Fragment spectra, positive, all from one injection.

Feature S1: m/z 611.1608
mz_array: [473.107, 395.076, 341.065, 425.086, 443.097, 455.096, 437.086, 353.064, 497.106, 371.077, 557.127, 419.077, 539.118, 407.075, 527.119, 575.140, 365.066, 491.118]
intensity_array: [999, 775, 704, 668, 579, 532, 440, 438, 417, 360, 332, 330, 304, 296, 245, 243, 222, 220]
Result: Ion formula C27H31O16+; adduct and structure open. (p = 1.00). RT 3.6 min.
Fragment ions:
341.065 = C18H13O7+
353.064 = C19H13O7+
371.077 = C19H15O8+
443.097 = C22H19O10+ loss of C5H12O6
473.107 = C23H21O11+ loss of C4H10O5
491.118 = C23H23O12+ loss of C4H8O4
497.106 = C25H21O11+ loss of C2H10O5
527.119 = C26H23O12+ loss of CH8O4
539.118 = C27H23O12+ loss of H8O4
575.140 = C27H27O14+ loss of 2 H2O

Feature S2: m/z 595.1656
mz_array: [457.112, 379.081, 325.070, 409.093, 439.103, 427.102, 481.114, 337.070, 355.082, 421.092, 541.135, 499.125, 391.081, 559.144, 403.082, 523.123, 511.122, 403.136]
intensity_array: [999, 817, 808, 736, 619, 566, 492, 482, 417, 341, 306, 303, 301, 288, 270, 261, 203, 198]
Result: Putatively Vicenin 2 (C27H30O15, [M+H]+): c1(C2OC(CO)C(O)C(O)C2O)c(O)c(C2OC(CO)C(O)C(O)C2O)c2oc(-c3ccc(O)cc3)cc(=O)c2c1O. RT 3.7 min.
Fragment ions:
325.070 = C18H13O6+
337.070 = C19H13O6+
355.082 = C19H15O7+
427.102 = C22H19O9+ loss of C5H12O6
457.112 = C23H21O10+ loss of C4H10O5
481.114 = C25H21O10+ loss of C2H10O5
499.125 = C25H23O11+ loss of C2H8O4
523.123 = C27H23O11+ loss of H8O4
541.135 = C27H25O12+ loss of 3 H2O
559.144 = C27H27O13+ loss of 2 H2O

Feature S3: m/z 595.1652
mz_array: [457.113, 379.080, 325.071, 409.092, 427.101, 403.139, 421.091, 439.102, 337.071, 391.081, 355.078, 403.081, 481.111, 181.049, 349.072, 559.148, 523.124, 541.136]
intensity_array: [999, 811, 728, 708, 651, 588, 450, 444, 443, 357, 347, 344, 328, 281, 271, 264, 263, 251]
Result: [M+H]+ of Vicenin 2 (C27H30O15); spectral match. O=c1cc(-c2ccc(O)cc2)oc2c(C3OC(CO)C(O)C(O)C3O)c(O)c(C3OC(CO)C(O)C(O)C3O)c(O)c12 Could also be 5,7-dihydroxy-3-(4-hydroxyphenyl)-6,8-bis[3,4,5-trihydroxy-6-(hydroxymethyl)oxan-2-yl]chromen-4-one (O=c1c(-c2ccc(O)cc2)coc2c(C3OC(CO)C(O)C(O)C3O)c(O)c(C3OC(CO)C(O)C(O)C3O)c(O)c12). RT 3.7 min.
Fragment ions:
325.071 = C18H13O6+
337.071 = C19H13O6+
427.101 = C22H19O9+ loss of C5H12O6
457.113 = C23H21O10+ loss of C4H10O5
481.111 = C25H21O10+ loss of C2H10O5
523.124 = C27H23O11+ loss of H8O4
541.136 = C27H25O12+ loss of 3 H2O

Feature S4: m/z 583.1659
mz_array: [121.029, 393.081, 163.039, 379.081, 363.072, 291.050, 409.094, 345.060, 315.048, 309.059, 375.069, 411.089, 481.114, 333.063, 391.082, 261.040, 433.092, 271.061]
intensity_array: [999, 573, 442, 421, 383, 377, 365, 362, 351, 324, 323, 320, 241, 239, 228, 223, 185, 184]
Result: C26H31O15+; most likely C26H30O15 as [M+H]+. No structure assigned. (p = 0.99). RT 3.7 min.
Candidates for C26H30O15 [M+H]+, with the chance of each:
O=C(CC(=O)c1c(O)c(C2OCC(O)C(O)C2O)c(O)c(C2OC(CO)C(O)C(O)C2O)c1O)c1ccc(O)cc1, p=0.13
none of these, p=0.87
Fragment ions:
121.029 = C7H5O2+
163.039 = C9H7O3+
261.040 = C13H9O6+
291.050 = C14H11O7+
345.060 = C17H13O8+
363.072 = C17H15O9+
393.081 = C18H17O10+ loss of C8H14O5
433.092 = C24H17O8+ loss of C2H14O7
481.114 = C25H21O10+ loss of CH10O5

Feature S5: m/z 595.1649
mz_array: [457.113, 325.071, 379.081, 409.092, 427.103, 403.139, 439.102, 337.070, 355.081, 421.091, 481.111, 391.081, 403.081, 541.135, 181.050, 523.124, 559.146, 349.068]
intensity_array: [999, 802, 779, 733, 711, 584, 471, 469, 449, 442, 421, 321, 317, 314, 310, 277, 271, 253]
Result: Ion formula C27H31O15+; adduct and structure open. (p = 1.00). RT 3.7 min.
Fragment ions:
181.050 = C9H9O4+
325.071 = C18H13O6+
337.070 = C19H13O6+
355.081 = C19H15O7+
403.139 = C21H23O8+ loss of C6H8O7
427.103 = C22H19O9+ loss of C5H12O6
457.113 = C23H21O10+ loss of C4H10O5
523.124 = C27H23O11+ loss of H8O4
541.135 = C27H25O12+ loss of 3 H2O
559.146 = C27H27O13+ loss of 2 H2O

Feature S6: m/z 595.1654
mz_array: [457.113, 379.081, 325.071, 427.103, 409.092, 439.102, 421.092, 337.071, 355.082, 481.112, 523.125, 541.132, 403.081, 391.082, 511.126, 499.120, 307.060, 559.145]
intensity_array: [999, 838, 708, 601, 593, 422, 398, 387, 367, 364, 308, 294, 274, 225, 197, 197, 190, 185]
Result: Vicenin 2, C27H30O15, [M+H]+, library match (level 2). SMILES OC1C(c2c(O)c(C3OC(CO)C(O)C(O)C3O)c(O)c3c(=O)cc(-c4ccc(O)cc4)oc23)OC(CO)C(O)C1O Regioisomers cannot be ruled out by MS2. RT 3.7 min.
Fragment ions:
307.060 = C18H11O5+
325.071 = C18H13O6+
337.071 = C19H13O6+
355.082 = C19H15O7+
427.103 = C22H19O9+ loss of C5H12O6
457.113 = C23H21O10+ loss of C4H10O5
481.112 = C25H21O10+ loss of C2H10O5
523.125 = C27H23O11+ loss of H8O4
559.145 = C27H27O13+ loss of 2 H2O

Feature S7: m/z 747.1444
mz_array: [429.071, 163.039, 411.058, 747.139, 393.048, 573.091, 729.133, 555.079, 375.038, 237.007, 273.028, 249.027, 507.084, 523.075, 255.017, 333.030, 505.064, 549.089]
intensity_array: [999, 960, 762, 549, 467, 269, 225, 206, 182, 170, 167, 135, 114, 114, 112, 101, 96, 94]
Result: Unassigned. RT 3.7 min.

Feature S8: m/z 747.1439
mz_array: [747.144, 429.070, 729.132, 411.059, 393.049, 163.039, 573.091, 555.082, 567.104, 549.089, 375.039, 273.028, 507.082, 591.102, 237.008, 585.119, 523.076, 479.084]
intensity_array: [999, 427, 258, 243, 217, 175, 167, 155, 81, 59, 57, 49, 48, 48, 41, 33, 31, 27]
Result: No confident match or formula. RT 3.7 min.

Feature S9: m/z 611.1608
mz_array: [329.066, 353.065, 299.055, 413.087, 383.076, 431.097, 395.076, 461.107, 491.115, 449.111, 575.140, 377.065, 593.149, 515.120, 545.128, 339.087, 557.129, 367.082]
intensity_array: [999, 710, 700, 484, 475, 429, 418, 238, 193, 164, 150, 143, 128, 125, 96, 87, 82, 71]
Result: Ion formula C27H31O16+; adduct and structure open. (p = 1.00). RT 3.8 min.
Fragment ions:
299.055 = C16H11O6+
329.066 = C17H13O7+
339.087 = C19H15O6+
353.065 = C19H13O7+
367.082 = C20H15O7+
383.076 = C20H15O8+
413.087 = C21H17O9+ loss of C6H14O7
431.097 = C21H19O10+ loss of C6H12O6
461.107 = C22H21O11+ loss of C5H10O5
515.120 = C25H23O12+ loss of C2H8O4
545.128 = C26H25O13+ loss of CH6O3
557.129 = C27H25O13+ loss of 3 H2O
575.140 = C27H27O14+ loss of 2 H2O
593.149 = C27H29O15+ loss of H2O

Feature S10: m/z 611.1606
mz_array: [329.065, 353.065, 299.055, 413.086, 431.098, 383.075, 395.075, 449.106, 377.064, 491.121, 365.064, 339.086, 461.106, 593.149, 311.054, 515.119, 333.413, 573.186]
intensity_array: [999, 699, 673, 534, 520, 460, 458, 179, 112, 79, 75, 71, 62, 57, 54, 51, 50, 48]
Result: Ion formula C27H31O16+; adduct and structure open. (p = 1.00). RT 3.8 min.
Fragment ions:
299.055 = C16H11O6+
311.054 = C17H11O6+
329.065 = C17H13O7+
339.086 = C19H15O6+
353.065 = C19H13O7+
383.075 = C20H15O8+
413.086 = C21H17O9+ loss of C6H14O7
431.098 = C21H19O10+ loss of C6H12O6
515.119 = C25H23O12+ loss of C2H8O4
593.149 = C27H29O15+ loss of H2O

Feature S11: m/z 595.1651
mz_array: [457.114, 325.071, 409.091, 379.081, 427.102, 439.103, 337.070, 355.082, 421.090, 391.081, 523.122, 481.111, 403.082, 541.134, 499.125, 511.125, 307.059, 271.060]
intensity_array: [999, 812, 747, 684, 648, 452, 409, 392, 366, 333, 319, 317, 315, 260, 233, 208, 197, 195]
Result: Neutral formula C27H30O15 ([M+H]+); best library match Vicenin 2, SMILES O=c1cc(-c2ccc(O)cc2)oc2c(C3OC(CO)C(O)C(O)C3O)c(O)c(C3OC(CO)C(O)C(O)C3O)c(O)c12. Could also be 5,7-dihydroxy-3-(4-hydroxyphenyl)-6,8-bis[3,4,5-trihydroxy-6-(hydroxymethyl)oxan-2-yl]chromen-4-one (O=c1c(-c2ccc(O)cc2)coc2c(C3OC(CO)C(O)C(O)C3O)c(O)c(C3OC(CO)C(O)C(O)C3O)c(O)c12). RT 3.8 min.
Fragment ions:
325.071 = C18H13O6+
337.070 = C19H13O6+
355.082 = C19H15O7+
427.102 = C22H19O9+ loss of C5H12O6
457.114 = C23H21O10+ loss of C4H10O5
481.111 = C25H21O10+ loss of C2H10O5
499.125 = C25H23O11+ loss of C2H8O4
511.125 = C26H23O11+ loss of CH8O4
541.134 = C27H25O12+ loss of 3 H2O

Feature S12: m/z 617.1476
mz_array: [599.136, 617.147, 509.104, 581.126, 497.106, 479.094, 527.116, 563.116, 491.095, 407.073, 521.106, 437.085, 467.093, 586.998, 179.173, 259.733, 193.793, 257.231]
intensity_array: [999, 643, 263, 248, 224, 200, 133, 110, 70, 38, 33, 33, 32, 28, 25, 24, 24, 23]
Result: Ion formula C27H30NaO15+; adduct and structure open. Class: Flavonoids. (p = 1.00). RT 3.8 min.
Fragment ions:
479.094 = C23H20NaO10+ loss of C4H10O5
497.106 = C23H22NaO11+ loss of C4H8O4
527.116 = C24H24NaO12+ loss of C3H6O3
599.136 = C27H28NaO14+ loss of H2O
617.147 = precursor

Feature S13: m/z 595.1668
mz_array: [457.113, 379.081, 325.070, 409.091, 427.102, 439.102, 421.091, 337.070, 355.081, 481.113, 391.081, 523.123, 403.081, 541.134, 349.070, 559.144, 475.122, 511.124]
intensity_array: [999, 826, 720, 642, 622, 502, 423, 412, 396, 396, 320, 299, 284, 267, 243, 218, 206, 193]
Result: Neutral formula C27H30O15 ([M+H]+); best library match Vicenin 2, SMILES O=c1cc(-c2ccc(O)cc2)oc2c(C3OC(CO)C(O)C(O)C3O)c(O)c(C3OC(CO)C(O)C(O)C3O)c(O)c12. RT 3.8 min.
Fragment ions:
325.070 = C18H13O6+
337.070 = C19H13O6+
355.081 = C19H15O7+
427.102 = C22H19O9+ loss of C5H12O6
457.113 = C23H21O10+ loss of C4H10O5
481.113 = C25H21O10+ loss of C2H10O5
511.124 = C26H23O11+ loss of CH8O4
523.123 = C27H23O11+ loss of H8O4
541.134 = C27H25O12+ loss of 3 H2O
559.144 = C27H27O13+ loss of 2 H2O

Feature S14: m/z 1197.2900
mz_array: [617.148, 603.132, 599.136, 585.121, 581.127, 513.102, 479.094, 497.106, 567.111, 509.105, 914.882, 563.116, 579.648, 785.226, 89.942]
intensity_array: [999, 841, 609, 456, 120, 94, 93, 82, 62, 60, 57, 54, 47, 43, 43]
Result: Unknown. RT 3.8 min.

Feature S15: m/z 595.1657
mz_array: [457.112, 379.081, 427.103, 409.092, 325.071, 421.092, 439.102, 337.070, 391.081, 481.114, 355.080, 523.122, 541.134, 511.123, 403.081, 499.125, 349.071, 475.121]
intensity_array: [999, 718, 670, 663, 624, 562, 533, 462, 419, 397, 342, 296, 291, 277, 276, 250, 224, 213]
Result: Level 2: Vicenin 2 | C27H30O15 | [M+H]+ | O=c1cc(-c2ccc(O)cc2)oc2c(C3OC(CO)C(O)C(O)C3O)c(O)c(C3OC(CO)C(O)C(O)C3O)c(O)c12 The isomer 5,7-dihydroxy-3-(4-hydroxyphenyl)-6,8-bis[3,4,5-trihydroxy-6-(hydroxymethyl)oxan-2-yl]chromen-4-one (O=c1c(-c2ccc(O)cc2)coc2c(C3OC(CO)C(O)C(O)C3O)c(O)c(C3OC(CO)C(O)C(O)C3O)c(O)c12) fits about as well. RT 3.8 min.
Fragment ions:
325.071 = C18H13O6+
337.070 = C19H13O6+
427.103 = C22H19O9+ loss of C5H12O6
457.112 = C23H21O10+ loss of C4H10O5
481.114 = C25H21O10+ loss of C2H10O5
511.123 = C26H23O11+ loss of CH8O4
523.122 = C27H23O11+ loss of H8O4
541.134 = C27H25O12+ loss of 3 H2O

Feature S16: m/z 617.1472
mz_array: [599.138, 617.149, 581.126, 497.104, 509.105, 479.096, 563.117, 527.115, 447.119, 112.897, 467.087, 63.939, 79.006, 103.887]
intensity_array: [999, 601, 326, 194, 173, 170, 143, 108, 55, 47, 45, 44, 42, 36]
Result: Ion formula C27H30NaO15+; adduct and structure open. (p = 1.00). RT 3.8 min.
Fragment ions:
497.104 = C23H22NaO11+ loss of C4H8O4
509.105 = C24H22NaO11+ loss of C3H8O4
527.115 = C24H24NaO12+ loss of C3H6O3
599.138 = C27H28NaO14+ loss of H2O
617.149 = precursor

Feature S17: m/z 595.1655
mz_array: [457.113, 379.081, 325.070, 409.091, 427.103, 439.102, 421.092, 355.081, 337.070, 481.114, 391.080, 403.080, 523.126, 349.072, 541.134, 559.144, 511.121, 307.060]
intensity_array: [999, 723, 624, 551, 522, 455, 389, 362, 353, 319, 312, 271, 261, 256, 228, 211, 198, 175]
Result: Putatively Vicenin 2 (C27H30O15, [M+H]+): O=c1cc(-c2ccc(O)cc2)oc2c(C3OC(CO)C(O)C(O)C3O)c(O)c(C3OC(CO)C(O)C(O)C3O)c(O)c12 Could also be 5,7-dihydroxy-3-(4-hydroxyphenyl)-6,8-bis[3,4,5-trihydroxy-6-(hydroxymethyl)oxan-2-yl]chromen-4-one (O=c1c(-c2ccc(O)cc2)coc2c(C3OC(CO)C(O)C(O)C3O)c(O)c(C3OC(CO)C(O)C(O)C3O)c(O)c12). RT 3.8 min.
Fragment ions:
307.060 = C18H11O5+
325.070 = C18H13O6+
337.070 = C19H13O6+
355.081 = C19H15O7+
427.103 = C22H19O9+ loss of C5H12O6
457.113 = C23H21O10+ loss of C4H10O5
481.114 = C25H21O10+ loss of C2H10O5
541.134 = C27H25O12+ loss of 3 H2O
559.144 = C27H27O13+ loss of 2 H2O

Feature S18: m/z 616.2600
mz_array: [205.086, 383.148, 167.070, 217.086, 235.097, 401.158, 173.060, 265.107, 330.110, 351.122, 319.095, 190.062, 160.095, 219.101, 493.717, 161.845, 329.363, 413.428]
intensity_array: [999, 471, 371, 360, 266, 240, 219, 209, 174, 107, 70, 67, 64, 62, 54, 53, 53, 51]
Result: C28H42NO14+; most likely C28H38O14 as [M+NH4]+. No structure assigned. Class: Lignan glycosides. (p = 0.95). RT 3.9 min.
Fragment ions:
167.070 = C9H11O3+
173.060 = C11H9O2+
205.086 = C12H13O3+
217.086 = C13H13O3+
219.101 = C13H15O3+
235.097 = C13H15O4+
265.107 = C14H17O5+
330.110 = C18H18O6+•

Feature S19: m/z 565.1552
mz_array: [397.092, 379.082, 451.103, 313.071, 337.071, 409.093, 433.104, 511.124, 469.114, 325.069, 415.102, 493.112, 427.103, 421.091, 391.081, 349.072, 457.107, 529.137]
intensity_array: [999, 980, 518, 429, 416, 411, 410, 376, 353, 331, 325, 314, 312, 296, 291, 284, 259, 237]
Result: Neutral formula C26H28O14 ([M+H]+); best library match Schaftoside, SMILES O=c1cc(-c2ccc(O)cc2)oc2c(C3OCC(O)C(O)C3O)c(O)c(C3OC(CO)C(O)C(O)C3O)c(O)c12. The spectrum does not separate it from Isoschaftoside (O=c1cc(-c2ccc(O)cc2)oc2c(C3OC(CO)C(O)C(O)C3O)c(O)c(C3OCC(O)C(O)C3O)c(O)c12). RT 3.9 min.
Fragment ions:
337.071 = C19H13O6+
397.092 = C21H17O8+ loss of C5H12O6
415.102 = C21H19O9+ loss of C5H10O5
421.091 = C23H17O8+ loss of C3H12O6
427.103 = C22H19O9+ loss of C4H10O5
451.103 = C24H19O9+ loss of C2H10O5
469.114 = C24H21O10+ loss of C2H8O4
493.112 = C26H21O10+ loss of H8O4
511.124 = C26H23O11+ loss of 3 H2O

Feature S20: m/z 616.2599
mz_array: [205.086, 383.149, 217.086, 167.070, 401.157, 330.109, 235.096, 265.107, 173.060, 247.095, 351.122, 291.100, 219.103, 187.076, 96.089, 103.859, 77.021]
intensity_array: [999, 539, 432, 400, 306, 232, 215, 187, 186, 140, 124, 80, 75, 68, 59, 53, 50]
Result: C28H42NO14+; most likely C28H38O14 as [M+NH4]+. No structure assigned. (p = 0.97). RT 3.9 min.
Fragment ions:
167.070 = C9H11O3+
173.060 = C11H9O2+
205.086 = C12H13O3+
217.086 = C13H13O3+
235.096 = C13H15O4+
265.107 = C14H17O5+
330.109 = C18H18O6+•

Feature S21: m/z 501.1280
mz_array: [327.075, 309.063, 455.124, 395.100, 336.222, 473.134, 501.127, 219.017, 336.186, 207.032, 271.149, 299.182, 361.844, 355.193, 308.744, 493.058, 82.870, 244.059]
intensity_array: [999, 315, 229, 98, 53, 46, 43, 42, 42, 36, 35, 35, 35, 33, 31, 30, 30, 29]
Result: Unassigned. RT 3.9 min.

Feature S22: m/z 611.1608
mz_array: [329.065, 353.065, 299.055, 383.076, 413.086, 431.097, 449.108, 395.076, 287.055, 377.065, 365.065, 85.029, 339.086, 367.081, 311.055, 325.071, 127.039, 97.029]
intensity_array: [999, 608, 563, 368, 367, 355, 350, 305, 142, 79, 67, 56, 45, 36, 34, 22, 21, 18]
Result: Ion formula C27H31O16+; adduct and structure open. (p = 1.00). RT 3.9 min.
Fragment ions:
85.029 = C4H5O2+
287.055 = C15H11O6+
299.055 = C16H11O6+
329.065 = C17H13O7+
339.086 = C19H15O6+
353.065 = C19H13O7+
383.076 = C20H15O8+
413.086 = C21H17O9+ loss of C6H14O7
431.097 = C21H19O10+ loss of C6H12O6
449.108 = C21H21O11+ loss of C6H10O5

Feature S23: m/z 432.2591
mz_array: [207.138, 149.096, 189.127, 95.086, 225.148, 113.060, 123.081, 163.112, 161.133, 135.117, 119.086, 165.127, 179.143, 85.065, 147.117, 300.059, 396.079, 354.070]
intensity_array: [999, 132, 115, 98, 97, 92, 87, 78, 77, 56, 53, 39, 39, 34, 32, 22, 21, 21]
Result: C21H38NO8+; most likely C21H34O8 as [M+NH4]+. No structure assigned. (p = 0.95). RT 3.9 min.
Fragment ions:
95.086 = C7H11+
113.060 = C6H9O2+
119.086 = C9H11+
123.081 = C8H11O+
135.117 = C10H15+
149.096 = C10H13O+
161.133 = C12H17+
163.112 = C11H15O+
189.127 = C13H17O+
207.138 = C13H19O2+
225.148 = C13H21O3+

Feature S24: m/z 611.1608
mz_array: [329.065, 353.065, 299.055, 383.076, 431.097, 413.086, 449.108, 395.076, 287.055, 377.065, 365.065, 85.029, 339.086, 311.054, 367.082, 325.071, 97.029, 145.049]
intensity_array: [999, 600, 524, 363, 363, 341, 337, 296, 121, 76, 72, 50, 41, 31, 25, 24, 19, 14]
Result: Ion formula C27H31O16+; adduct and structure open. Class: Flavonoids. (p = 1.00). RT 3.9 min.
Fragment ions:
85.029 = C4H5O2+
287.055 = C15H11O6+
299.055 = C16H11O6+
329.065 = C17H13O7+
339.086 = C19H15O6+
353.065 = C19H13O7+
383.076 = C20H15O8+
413.086 = C21H17O9+ loss of C6H14O7
431.097 = C21H19O10+ loss of C6H12O6
449.108 = C21H21O11+ loss of C6H10O5

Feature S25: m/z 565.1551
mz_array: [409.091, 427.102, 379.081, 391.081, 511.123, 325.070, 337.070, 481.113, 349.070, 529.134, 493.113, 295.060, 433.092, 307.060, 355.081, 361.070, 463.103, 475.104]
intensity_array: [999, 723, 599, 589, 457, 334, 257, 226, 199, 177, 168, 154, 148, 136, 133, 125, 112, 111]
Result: [M+H]+ of Isoschaftoside (C26H28O14); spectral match. O=c1cc(-c2ccc(O)cc2)oc2c(C3OC(CO)C(O)C(O)C3O)c(O)c(C3OCC(O)C(O)C3O)c(O)c12 The spectrum does not separate it from Schaftoside (O=c1cc(-c2ccc(O)cc2)oc2c(C3OCC(O)C(O)C3O)c(O)c(C3OC(CO)C(O)C(O)C3O)c(O)c12). RT 3.9 min.
Fragment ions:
295.060 = C17H11O5+
307.060 = C18H11O5+
325.070 = C18H13O6+
337.070 = C19H13O6+
355.081 = C19H15O7+
427.102 = C22H19O9+ loss of C4H10O5
433.092 = C24H17O8+ loss of C2H12O6
463.103 = C25H19O9+ loss of CH10O5
475.104 = C26H19O9+ loss of H10O5
481.113 = C25H21O10+ loss of CH8O4
493.113 = C26H21O10+ loss of H8O4
511.123 = C26H23O11+ loss of 3 H2O
529.134 = C26H25O12+ loss of 2 H2O

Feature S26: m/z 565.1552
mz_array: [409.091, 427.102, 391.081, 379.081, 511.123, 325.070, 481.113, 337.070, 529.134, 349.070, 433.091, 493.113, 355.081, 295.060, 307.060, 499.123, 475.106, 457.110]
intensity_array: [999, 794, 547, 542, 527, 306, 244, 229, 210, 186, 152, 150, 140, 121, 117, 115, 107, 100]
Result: Isoschaftoside, C26H28O14, [M+H]+, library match (level 2). SMILES c1(C2OC(CO)C(O)C(O)C2O)c(O)c(C2OCC(O)C(O)C2O)c(O)c2c(=O)cc(-c3ccc(O)cc3)oc12 The isomer Schaftoside (O=c1cc(-c2ccc(O)cc2)oc2c(C3OCC(O)C(O)C3O)c(O)c(C3OC(CO)C(O)C(O)C3O)c(O)c12) fits about as well. RT 4.0 min.
Fragment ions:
295.060 = C17H11O5+
307.060 = C18H11O5+
325.070 = C18H13O6+
337.070 = C19H13O6+
355.081 = C19H15O7+
427.102 = C22H19O9+ loss of C4H10O5
433.091 = C24H17O8+ loss of C2H12O6
481.113 = C25H21O10+ loss of CH8O4
493.113 = C26H21O10+ loss of H8O4
499.123 = C25H23O11+ loss of CH6O3
511.123 = C26H23O11+ loss of 3 H2O
529.134 = C26H25O12+ loss of 2 H2O

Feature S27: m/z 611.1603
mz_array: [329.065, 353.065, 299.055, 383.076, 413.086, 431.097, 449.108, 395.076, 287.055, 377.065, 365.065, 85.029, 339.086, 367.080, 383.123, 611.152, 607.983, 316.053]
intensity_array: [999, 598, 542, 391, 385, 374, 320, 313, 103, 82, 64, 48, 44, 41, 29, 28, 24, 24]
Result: Ion formula C27H31O16+; adduct and structure open. (p = 1.00). RT 4.0 min.
Fragment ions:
85.029 = C4H5O2+
287.055 = C15H11O6+
299.055 = C16H11O6+
329.065 = C17H13O7+
339.086 = C19H15O6+
353.065 = C19H13O7+
383.076 = C20H15O8+
413.086 = C21H17O9+ loss of C6H14O7
431.097 = C21H19O10+ loss of C6H12O6
449.108 = C21H21O11+ loss of C6H10O5

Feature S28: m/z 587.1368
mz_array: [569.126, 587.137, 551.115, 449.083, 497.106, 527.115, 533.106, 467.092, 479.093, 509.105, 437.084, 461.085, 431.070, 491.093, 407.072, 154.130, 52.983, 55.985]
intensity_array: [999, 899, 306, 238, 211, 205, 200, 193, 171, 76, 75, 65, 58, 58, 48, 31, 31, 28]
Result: Ion formula C26H28NaO14+; adduct and structure open. Class: Flavonoids. (p = 1.00). RT 4.0 min.
Fragment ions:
437.084 = C21H18NaO9+ loss of C5H10O5
449.083 = C22H18NaO9+ loss of C4H10O5
509.105 = C24H22NaO11+ loss of C2H6O3
527.115 = C24H24NaO12+ loss of C2H4O2
569.126 = C26H26NaO13+ loss of H2O
587.137 = precursor

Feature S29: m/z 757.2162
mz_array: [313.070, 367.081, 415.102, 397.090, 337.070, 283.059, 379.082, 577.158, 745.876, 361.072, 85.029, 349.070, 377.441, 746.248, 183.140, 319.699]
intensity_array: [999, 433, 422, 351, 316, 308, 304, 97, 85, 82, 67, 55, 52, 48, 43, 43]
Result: Ion formula C33H41O20+; adduct and structure open. Class: Flavonoids. (p = 1.00). RT 4.0 min.
Fragment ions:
85.029 = C4H5O2+
283.059 = C16H11O5+
313.070 = C17H13O6+
337.070 = C19H13O6+
349.070 = C20H13O6+
361.072 = C21H13O6+
367.081 = C20H15O7+
379.082 = C21H15O7+
415.102 = C21H19O9+

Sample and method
Organism or sample type: Thunbergia battiscombei
Mass spectrometer: Orbitrap Fusion
Run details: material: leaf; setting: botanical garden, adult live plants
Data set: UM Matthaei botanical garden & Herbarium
